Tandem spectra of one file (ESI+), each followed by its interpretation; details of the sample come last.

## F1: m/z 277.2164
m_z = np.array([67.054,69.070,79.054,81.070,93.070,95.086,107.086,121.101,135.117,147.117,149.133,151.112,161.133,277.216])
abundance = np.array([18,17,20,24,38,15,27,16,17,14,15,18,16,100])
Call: Ion formula C18H29O2+; adduct and structure open. It comes off at 6.8 min.
Fragment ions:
  277.216 C18H29O2+ (precursor)
  161.133 C12H17+ (loss of C6H12O2)
  151.112 C10H15O+ (loss of C8H14O)
  149.133 C11H17+ (loss of C7H12O2)
  147.117 C11H15+ (loss of C7H14O2)
  135.117 C10H15+ (loss of C8H14O2)
  107.086 C8H11+ (loss of C10H18O2)
  95.086 C7H11+ (loss of C11H18O2)
  93.070 C7H9+ (loss of C11H20O2)
  81.070 C6H9+ (loss of C12H20O2)
  79.054 C6H7+ (loss of C12H22O2)
  69.070 C5H9+
  67.054 C5H7+

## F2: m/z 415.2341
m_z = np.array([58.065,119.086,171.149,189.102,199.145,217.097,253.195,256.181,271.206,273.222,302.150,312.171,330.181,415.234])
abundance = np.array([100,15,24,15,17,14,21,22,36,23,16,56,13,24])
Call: [M+H]+ of C22H30N4O4: Tentoxin, CC(C)CC1NC(=O)C(C)N(C)C(=O)CNC(=O)C(=Cc2ccccc2)N(C)C1=O, or an isomer much like it. It comes off at 6.9 min.
Fragment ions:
  415.234 C22H31N4O4+ (precursor)
  330.181 C18H24N3O3+ (loss of C4H7NO)
  312.171 C18H22N3O2+ (loss of C4H9NO2)
  302.150 C16H20N3O3+ (loss of C6H11NO)
  273.222 C19H29O+ (loss of C3H2N4O3)
  271.206 C19H27O+ (loss of C3H4N4O3)
  256.181 C16H22N3+ (loss of C6H9NO4)
  253.195 C19H25+ (loss of C3H6N4O4)
  217.097 C12H13N2O2+ (loss of C10H18N2O2)
  199.145 C10H19N2O2+
  189.102 C11H13N2O+
  171.149 C9H19N2O+
  119.086 C9H11+
  58.065 C3H8N+
Ranked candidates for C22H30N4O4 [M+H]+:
  Tentoxin, CC(C)CC1NC(=O)C(C)N(C)C(=O)CNC(=O)C(=Cc2ccccc2)N(C)C1=O (41%)
  CC(C)CC1NC(=O)C(=Cc2ccccc2)N(C)C(=O)CNC(=O)C(C)N(C)C1=O (5%)
  CCCCC1NC(=O)C(C)N(C)C(=O)CNC(=O)C(=Cc2ccccc2)N(C)C1=O (4%)
  CC(C)CC1NC(=O)CNC(=O)C(=Cc2ccccc2)N(C)C(=O)C(C)N(C)C1=O (4%)
  not listed (46%)

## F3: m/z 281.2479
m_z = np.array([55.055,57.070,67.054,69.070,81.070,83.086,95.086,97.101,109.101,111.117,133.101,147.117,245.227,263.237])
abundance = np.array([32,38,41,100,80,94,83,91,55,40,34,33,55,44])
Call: Ion formula C18H33O2+; adduct and structure open. It comes off at 6.8 min.
Fragment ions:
  263.237 C18H31O+ (loss of H2O)
  245.227 C18H29+ (loss of 2 H2O)
  147.117 C11H15+ (loss of C7H18O2)
  133.101 C10H13+ (loss of C8H20O2)
  111.117 C8H15+ (loss of C10H18O2)
  109.101 C8H13+ (loss of C10H20O2)
  97.101 C7H13+ (loss of C11H20O2)
  95.086 C7H11+ (loss of C11H22O2)
  83.086 C6H11+ (loss of C12H22O2)
  81.070 C6H9+
  69.070 C5H9+
  67.054 C5H7+
  57.070 C4H9+
  55.055 C4H7+

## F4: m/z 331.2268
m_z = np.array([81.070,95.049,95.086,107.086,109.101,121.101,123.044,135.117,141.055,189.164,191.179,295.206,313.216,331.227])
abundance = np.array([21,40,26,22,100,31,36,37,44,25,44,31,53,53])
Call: Ion formula C21H31O3+; adduct and structure open. Class: Prenol lipids. It comes off at 6.8 min.
Fragment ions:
  331.227 C21H31O3+ (precursor)
  313.216 C21H29O2+ (loss of H2O)
  295.206 C21H27O+ (loss of 2 H2O)
  191.179 C14H23+ (loss of C7H8O3)
  189.164 C14H21+ (loss of C7H10O3)
  141.055 C7H9O3+ (loss of C14H22)
  135.117 C10H15+ (loss of C11H16O3)
  123.044 C7H7O2+
  109.101 C8H13+
  107.086 C8H11+
  95.086 C7H11+
  95.049 C6H7O+
  81.070 C6H9+

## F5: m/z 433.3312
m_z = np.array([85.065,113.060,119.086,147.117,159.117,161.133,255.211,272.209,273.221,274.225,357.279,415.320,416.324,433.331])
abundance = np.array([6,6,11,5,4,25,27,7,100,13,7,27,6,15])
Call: Likely formula C27H44O4 ([M+H]+, ion C27H45O4+). It comes off at 6.8 min.
Fragment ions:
  433.331 C27H45O4+ (precursor)
  415.320 C27H43O3+ (loss of H2O)
  357.279 C24H37O2+ (loss of C3H8O2)
  273.221 C19H29O+ (loss of C8H16O3)
  255.211 C19H27+ (loss of C8H18O4)
  161.133 C12H17+
  147.117 C11H15+
  119.086 C9H11+
  113.060 C6H9O2+
  85.065 C5H9O+

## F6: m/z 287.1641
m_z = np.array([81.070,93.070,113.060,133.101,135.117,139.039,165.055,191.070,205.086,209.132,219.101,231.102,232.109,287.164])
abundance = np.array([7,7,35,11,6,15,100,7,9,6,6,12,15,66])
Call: Ion formula C18H23O3+; adduct and structure open. It comes off at 6.9 min.
Fragment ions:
  287.164 C18H23O3+ (precursor)
  232.109 C14H16O3+•
  231.102 C14H15O3+ (loss of C4H8)
  219.101 C13H15O3+ (loss of C5H8)
  209.132 C16H17+ (loss of C2H6O3)
  205.086 C12H13O3+ (loss of C6H10)
  191.070 C11H11O3+ (loss of C7H12)
  165.055 C9H9O3+ (loss of C9H14)
  139.039 C7H7O3+ (loss of C11H16)
  135.117 C10H15+ (loss of C8H8O3)
  133.101 C10H13+ (loss of C8H10O3)
  113.060 C6H9O2+ (loss of C12H14O)
  93.070 C7H9+ (loss of C11H14O3)
  81.070 C6H9+

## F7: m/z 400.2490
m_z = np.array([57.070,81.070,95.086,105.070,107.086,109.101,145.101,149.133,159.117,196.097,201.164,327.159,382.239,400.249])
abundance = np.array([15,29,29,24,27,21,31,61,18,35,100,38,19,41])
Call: [M+H]+ of C24H33NO4. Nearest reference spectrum Altersetin, CC=CC=CC1C=CC2CC(C)CCC2C1(C)C(O)=C1C(=O)C(C(C)O)N=C1O; the fit is partial, so an isomer is as likely. The isomer CC=CC=CC1C=CC2CC(C)CCC2C1(C)C(=O)c1c(O)[nH]c(C(C)O)c1O fits about as well. Class: Pyrrolines. It comes off at 6.9 min.
Fragment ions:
  400.249 C24H34NO4+ (precursor)
  382.239 C24H32NO3+ (loss of H2O)
  201.164 C15H21+ (loss of C9H13NO4)
  196.097 C10H14NO3+
  159.117 C12H15+
  145.101 C11H13+
  109.101 C8H13+
  107.086 C8H11+
  105.070 C8H9+
  95.086 C7H11+
  81.070 C6H9+

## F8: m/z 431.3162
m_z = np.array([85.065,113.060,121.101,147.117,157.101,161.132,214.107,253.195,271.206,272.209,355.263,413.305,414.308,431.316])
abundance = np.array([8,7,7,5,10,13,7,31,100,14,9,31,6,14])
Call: Ion formula C27H43O4+; adduct and structure open. Class: Steroids and steroid derivatives. It comes off at 6.8 min.
Fragment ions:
  431.316 C27H43O4+ (precursor)
  413.305 C27H41O3+ (loss of H2O)
  355.263 C24H35O2+ (loss of C3H8O2)
  271.206 C19H27O+ (loss of C8H16O3)
  253.195 C19H25+ (loss of C8H18O4)
  161.132 C12H17+
  157.101 C12H13+
  147.117 C11H15+
  113.060 C6H9O2+
  85.065 C5H9O+

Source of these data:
Source: Alternaria
Instrument: Q Exactive
Time: 3 weeks
Material: fungal culture extract
Extract: ethyl acetate
Method: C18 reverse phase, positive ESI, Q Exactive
Title: Chemical and Genetic Fungal Diversity
